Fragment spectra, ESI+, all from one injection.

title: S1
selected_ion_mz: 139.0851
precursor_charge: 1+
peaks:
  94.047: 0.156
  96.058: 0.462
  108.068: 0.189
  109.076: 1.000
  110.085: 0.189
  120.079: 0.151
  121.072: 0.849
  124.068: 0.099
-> The ion is C7H11N2O+. (p = 0.98). Elutes at 4.5 min.
Peak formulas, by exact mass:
- 109.076 = C6H9N2+ (CH2O lost)

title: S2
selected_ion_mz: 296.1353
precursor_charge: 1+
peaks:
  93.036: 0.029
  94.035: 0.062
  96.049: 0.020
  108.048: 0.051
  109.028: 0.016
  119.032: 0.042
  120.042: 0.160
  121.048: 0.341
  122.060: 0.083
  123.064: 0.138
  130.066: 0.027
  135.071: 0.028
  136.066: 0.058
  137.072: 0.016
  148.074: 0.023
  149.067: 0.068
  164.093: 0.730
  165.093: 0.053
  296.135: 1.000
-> Level 3: C12H17N5O4 | [M+H]+ | N6,N6-Dimethyladenosine or isomer | CN(C)c1ncnc2c1ncn2C1OC(CO)C(O)C1O. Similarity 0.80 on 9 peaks. Elutes at 4.7 min.
Peak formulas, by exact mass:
- 296.135 = precursor
- 164.093 = C7H10N5+
- 122.060 = C7H8NO+
- 121.048 = C4H9O4+

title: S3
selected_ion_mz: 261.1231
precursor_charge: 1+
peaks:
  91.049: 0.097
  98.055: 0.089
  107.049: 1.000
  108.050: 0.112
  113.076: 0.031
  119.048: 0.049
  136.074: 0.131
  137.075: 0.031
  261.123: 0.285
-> Tentative: cyclo(tyrosyl-prolyl) (C14H16N2O3, [M+H]+), O=C1C(Cc2ccc(O)cc2)N=C(O)C2CCCN12, or a close isomer. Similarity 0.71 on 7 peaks. Elutes at 5.6 min.
Peak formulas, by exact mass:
- 261.123 = precursor
- 136.074 = C8H10NO+
- 119.048 = C8H7O+
- 107.049 = C7H7O+
- 91.049 = C2H7N2O2+

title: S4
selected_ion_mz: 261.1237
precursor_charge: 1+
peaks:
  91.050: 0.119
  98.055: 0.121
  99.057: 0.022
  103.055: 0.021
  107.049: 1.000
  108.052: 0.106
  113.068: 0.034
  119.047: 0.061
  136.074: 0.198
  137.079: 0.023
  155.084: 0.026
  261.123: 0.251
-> C14H16N2O3, [M+H]+: cyclo(tyrosyl-prolyl) or an isomer (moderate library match). N1=C(O)C2CCCN2C(=O)C1Cc1ccc(O)cc1. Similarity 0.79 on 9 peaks. Elutes at 5.7 min.
Peak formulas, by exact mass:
- 261.123 = precursor
- 155.084 = C12H11+
- 136.074 = C8H10NO+
- 119.047 = C8H7O+
- 107.049 = C7H7O+
- 91.050 = C2H7N2O2+

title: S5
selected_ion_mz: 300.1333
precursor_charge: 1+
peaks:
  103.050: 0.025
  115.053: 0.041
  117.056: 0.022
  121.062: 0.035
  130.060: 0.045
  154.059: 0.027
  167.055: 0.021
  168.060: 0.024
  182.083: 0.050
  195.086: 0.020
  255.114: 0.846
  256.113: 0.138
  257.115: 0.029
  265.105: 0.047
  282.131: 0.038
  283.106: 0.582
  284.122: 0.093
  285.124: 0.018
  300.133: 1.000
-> Likely formula C16H17N3O3 ([M+H]+, ion C16H18N3O3+). (p = 0.92). Elutes at 6.2 min.
Peak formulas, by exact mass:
- 300.133 = precursor
- 283.106 = C16H15N2O3+ (NH3 lost)
- 255.114 = C15H15N2O2+ (CH3NO lost)
- 130.060 = C4H8N3O2+
- 115.053 = C9H7+

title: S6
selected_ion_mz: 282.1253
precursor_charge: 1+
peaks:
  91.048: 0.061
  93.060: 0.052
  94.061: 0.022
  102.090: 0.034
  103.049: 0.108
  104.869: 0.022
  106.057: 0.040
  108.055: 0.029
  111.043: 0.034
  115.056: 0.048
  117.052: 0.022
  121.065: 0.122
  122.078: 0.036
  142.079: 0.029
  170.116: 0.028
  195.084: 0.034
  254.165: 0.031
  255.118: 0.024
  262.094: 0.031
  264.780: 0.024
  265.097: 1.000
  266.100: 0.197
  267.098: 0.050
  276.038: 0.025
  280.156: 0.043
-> The ion is C16H16N3O2+. (p = 0.97). Elutes at 6.2 min.
Peak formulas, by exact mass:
- 265.097 = C16H13N2O2+ (NH3 lost)
- 121.065 = C8H9O+
- 103.049 = C3H7N2O2+
- 91.048 = C2H7N2O2+

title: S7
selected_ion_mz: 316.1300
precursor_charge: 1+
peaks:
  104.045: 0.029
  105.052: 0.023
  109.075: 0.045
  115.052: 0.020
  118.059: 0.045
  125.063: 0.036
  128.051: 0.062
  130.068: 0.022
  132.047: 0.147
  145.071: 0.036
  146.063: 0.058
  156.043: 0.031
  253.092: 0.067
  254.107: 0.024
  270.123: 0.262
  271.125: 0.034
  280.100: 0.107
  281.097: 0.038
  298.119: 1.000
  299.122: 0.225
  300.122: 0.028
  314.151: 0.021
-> Likely formula C16H17N3O4 ([M+H]+, ion C16H18N3O4+). (p = 0.94). Elutes at 6.7 min.
Candidates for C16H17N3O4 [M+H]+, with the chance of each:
- 0.19 Asperochramide D, O=C1NC(CC2(O)C(=O)Nc3ccccc32)C(=O)N2CCCC12
- 0.03 O=C1C2CCCN2C(=O)C2(O)CC3(O)c4ccccc4NC3N12 (in silico)
- 0.03 O=C1C2C(O)C3(O)c4ccccc4NC3N2C(=O)C2CCCN12 (in silico)
- 0.75 none of these
Peak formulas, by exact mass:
- 298.119 = C16H16N3O3+ (H2O lost)
- 270.123 = C15H16N3O2+ (CH2O2 lost)
- 118.059 = C3H8N3O2+
- 109.075 = C6H9N2+

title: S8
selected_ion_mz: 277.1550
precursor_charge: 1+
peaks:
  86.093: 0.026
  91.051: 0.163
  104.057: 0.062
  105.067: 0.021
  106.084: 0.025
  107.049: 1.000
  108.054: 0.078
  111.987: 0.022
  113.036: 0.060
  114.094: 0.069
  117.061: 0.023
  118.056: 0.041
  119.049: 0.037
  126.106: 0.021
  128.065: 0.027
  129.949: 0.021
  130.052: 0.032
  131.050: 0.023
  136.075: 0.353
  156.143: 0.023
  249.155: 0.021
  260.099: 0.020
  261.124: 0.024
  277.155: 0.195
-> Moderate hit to Cyclo(Tyr-Leu), CC(C)CC1NC(=O)C(Cc2ccc(O)cc2)NC1=O; C15H20N2O3 as [M+H]+. The formula is firmer than the structure. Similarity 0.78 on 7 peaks. Elutes at 7.1 min.
Peak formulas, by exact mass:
- 277.155 = precursor
- 136.075 = C8H10NO+
- 119.049 = C8H7O+
- 113.036 = C4H5N2O2+
- 107.049 = C7H7O+
- 91.051 = C2H7N2O2+

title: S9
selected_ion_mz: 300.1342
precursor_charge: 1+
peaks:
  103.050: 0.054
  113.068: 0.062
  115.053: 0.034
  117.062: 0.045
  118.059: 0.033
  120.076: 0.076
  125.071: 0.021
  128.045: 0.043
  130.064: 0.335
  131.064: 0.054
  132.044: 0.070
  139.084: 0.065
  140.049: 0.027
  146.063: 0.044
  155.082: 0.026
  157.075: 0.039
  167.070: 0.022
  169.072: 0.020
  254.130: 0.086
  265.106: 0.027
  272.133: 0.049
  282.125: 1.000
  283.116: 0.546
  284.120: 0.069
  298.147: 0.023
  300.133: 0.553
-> Likely formula C16H17N3O3 ([M+H]+, ion C16H18N3O3+). (p = 0.97). Elutes at 7.4 min.
Candidates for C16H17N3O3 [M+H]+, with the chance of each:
- 0.48 O=C1C2CC3(O)c4ccccc4NC3N2C(=O)C2CCCN12
- 0.52 none of these
Peak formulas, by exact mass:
- 300.133 = precursor
- 282.125 = C16H16N3O2+ (H2O lost)
- 254.130 = C15H16N3O+ (CH2O2 lost)
- 132.044 = C8H6NO+
- 130.064 = C9H8N+
- 128.045 = C4H6N3O2+
- 120.076 = C3H10N3O2+
- 103.050 = C3H7N2O2+

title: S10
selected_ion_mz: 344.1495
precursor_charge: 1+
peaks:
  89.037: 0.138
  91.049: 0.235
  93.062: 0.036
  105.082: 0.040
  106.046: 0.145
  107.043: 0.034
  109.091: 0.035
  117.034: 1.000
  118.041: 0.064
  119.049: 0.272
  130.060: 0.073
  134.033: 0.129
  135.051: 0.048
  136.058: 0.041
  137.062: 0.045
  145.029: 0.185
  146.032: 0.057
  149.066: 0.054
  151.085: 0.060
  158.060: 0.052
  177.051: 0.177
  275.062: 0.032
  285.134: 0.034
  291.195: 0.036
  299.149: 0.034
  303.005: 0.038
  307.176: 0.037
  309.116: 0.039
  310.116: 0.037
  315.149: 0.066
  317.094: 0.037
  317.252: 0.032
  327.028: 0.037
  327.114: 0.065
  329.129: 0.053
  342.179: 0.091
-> The ion is C19H22NO5+. (p = 0.99). Elutes at 11.5 min.
Peak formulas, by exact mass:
- 158.060 = C10H8NO+
- 145.029 = C9H5O2+
- 119.049 = C8H7O+
- 117.034 = C8H5O+
- 89.037 = C7H5+

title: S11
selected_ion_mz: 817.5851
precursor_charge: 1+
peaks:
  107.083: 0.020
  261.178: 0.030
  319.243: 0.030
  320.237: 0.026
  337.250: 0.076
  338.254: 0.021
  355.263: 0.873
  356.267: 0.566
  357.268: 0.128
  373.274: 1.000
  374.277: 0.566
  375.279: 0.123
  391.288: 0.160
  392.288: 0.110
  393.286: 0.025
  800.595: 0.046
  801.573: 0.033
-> The ion is C48H81O10+. (p = 1.00). Elutes at 13.6 min.
Candidates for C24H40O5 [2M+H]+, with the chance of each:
- 0.30 cholic acid, CC(CCC(=O)O)C1CCC2C3C(O)CC4CC(O)CCC4(C)C3CC(O)C12C
- 0.70 none of these
Peak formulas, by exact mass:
- 373.274 = C24H37O3+
- 355.263 = C24H35O2+
- 337.250 = C24H33O+

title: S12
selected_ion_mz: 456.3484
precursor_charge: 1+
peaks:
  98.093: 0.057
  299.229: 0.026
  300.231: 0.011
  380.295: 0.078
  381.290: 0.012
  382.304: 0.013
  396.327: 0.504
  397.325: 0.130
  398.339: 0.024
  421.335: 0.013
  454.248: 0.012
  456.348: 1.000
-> Likely formula C29H45NO3 ([M+H]+, ion C29H46NO3+). (p = 0.92). Elutes at 14.1 min.
Candidates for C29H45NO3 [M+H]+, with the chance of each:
- 0.19 CC(=O)OC1CCC2(C)C(C1)C(=O)CC1C3CCC4C(C)C5CCC(C)CN5CC4C3CC12
- 0.81 none of these
Peak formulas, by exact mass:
- 456.348 = precursor
- 398.339 = C27H44NO+ (C2H2O2 lost)
- 396.327 = C27H42NO+ (C2H4O2 lost)
- 380.295 = C26H38NO+ (C3H8O2 lost)

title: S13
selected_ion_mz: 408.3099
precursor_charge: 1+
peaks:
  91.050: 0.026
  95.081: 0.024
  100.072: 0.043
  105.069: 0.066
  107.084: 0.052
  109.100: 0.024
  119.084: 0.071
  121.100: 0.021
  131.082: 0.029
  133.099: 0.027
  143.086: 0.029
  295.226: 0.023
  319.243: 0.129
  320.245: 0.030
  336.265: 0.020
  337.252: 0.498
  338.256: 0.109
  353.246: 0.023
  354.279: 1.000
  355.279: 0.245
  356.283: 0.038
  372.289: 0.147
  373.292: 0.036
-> The ion is C24H42NO4+. (p = 1.00). Elutes at 14.4 min.
Peak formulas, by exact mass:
- 372.289 = C24H38NO2+ (2 H2O lost)
- 354.279 = C24H36NO+ (3 H2O lost)
- 337.252 = C24H33O+ (H9NO3 lost)
- 319.243 = C24H31+ (H11NO4 lost)
- 119.084 = C9H11+
- 107.084 = C8H11+
- 105.069 = C8H9+

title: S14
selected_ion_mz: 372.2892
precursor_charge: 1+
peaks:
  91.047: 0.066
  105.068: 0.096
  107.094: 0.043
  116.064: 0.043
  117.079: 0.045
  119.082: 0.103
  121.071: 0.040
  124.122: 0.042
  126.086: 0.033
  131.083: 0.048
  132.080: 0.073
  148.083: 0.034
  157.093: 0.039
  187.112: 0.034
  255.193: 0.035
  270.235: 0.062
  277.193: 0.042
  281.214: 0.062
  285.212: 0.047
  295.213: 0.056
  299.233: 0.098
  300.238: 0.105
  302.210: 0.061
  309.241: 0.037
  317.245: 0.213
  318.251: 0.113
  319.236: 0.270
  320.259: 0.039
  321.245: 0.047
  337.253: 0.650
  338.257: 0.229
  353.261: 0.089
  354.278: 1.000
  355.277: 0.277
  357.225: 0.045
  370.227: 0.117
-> The ion is C24H38NO2+. (p = 0.94). Elutes at 14.5 min.
Peak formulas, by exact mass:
- 354.278 = C24H36NO+ (H2O lost)
- 337.253 = C24H33O+ (H2O + NH3 lost)
- 317.245 = C21H33O2+ (C3H5N lost)
- 302.210 = C19H28NO2+ (C5H10 lost)
- 299.233 = C21H31O+ (C3H7NO lost)
- 277.193 = C21H25+ (C3H13NO2 lost)
- 132.080 = C9H10N+
- 105.068 = C8H9+

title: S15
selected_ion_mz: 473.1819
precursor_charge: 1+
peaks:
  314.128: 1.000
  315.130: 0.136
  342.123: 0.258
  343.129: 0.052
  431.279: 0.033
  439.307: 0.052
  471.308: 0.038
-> Likely formula C26H24N4O5 ([M+H]+, ion C26H25N4O5+). Likely class: Carboxylic acids and derivatives. (p = 0.96). Elutes at 16.4 min.
Peak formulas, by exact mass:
- 342.123 = C21H16N3O2+
- 314.128 = C20H16N3O+

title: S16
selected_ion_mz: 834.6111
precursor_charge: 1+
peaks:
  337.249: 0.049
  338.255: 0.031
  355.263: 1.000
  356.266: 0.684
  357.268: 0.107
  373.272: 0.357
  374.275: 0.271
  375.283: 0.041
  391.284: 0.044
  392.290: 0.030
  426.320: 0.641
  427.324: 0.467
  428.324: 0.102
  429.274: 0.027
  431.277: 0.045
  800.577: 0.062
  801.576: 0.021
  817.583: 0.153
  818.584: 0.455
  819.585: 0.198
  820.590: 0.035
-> The ion is C48H84NO10+. Likely class: Steroids and steroid derivatives. (p = 0.97). Elutes at 16.4 min.
Peak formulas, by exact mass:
- 817.583 = C48H81O10+ (NH3 lost)
- 431.277 = C26H39O5+
- 426.320 = C24H44NO5+
- 391.284 = C24H39O4+
- 375.283 = C24H39O3+
- 373.272 = C24H37O3+
- 355.263 = C24H35O2+
- 337.249 = C24H33O+

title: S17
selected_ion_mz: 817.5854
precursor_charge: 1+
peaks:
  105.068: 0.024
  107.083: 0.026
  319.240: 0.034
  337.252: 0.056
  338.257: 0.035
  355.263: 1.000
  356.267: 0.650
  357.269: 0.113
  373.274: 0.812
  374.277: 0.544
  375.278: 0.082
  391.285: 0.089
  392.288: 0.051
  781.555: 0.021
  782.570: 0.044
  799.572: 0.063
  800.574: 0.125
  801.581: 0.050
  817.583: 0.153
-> The ion is C48H81O10+. (p = 1.00). Elutes at 16.5 min.
Peak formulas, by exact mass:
- 817.583 = precursor
- 799.572 = C48H79O9+ (H2O lost)
- 391.285 = C24H39O4+
- 373.274 = C24H37O3+
- 355.263 = C24H35O2+
- 337.252 = C24H33O+

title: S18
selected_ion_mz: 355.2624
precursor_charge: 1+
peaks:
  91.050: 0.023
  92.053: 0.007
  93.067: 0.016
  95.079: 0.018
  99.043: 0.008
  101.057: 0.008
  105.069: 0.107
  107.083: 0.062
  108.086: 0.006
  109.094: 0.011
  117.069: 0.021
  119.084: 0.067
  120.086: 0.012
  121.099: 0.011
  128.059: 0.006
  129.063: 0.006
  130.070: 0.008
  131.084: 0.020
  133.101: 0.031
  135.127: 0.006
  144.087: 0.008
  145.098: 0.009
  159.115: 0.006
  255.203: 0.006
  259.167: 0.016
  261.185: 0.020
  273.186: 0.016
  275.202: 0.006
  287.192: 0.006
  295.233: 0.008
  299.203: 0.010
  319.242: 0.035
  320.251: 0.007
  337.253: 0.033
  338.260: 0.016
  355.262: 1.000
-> Tentative composition C24H35O2+. (p = 0.61). Elutes at 16.5 min.
Peak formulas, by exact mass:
- 355.262 = precursor
- 337.253 = C24H33O+ (H2O lost)
- 319.242 = C24H31+ (2 H2O lost)
- 275.202 = C18H27O2+ (C6H8 lost)
- 273.186 = C18H25O2+ (C6H10 lost)
- 261.185 = C17H25O2+ (C7H10 lost)
- 259.167 = C17H23O2+ (C7H12 lost)
- 159.115 = C12H15+
- 133.101 = C10H13+
- 131.084 = C10H11+
- 119.084 = C9H11+
- 117.069 = C9H9+
- 107.083 = C8H11+
- 105.069 = C8H9+
- 99.043 = C5H7O2+

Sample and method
Organism or sample type: Bacteria (unidentified marine isolate)
MS platform: micrOTOF-Q II
Run details: medium: A1 liquid medium; method: C18 reverse phase, ESI positive, micrOTOF-Q II; insecticidal activity class: C; material: bacterial culture extract; extract: ethyl acetate
Data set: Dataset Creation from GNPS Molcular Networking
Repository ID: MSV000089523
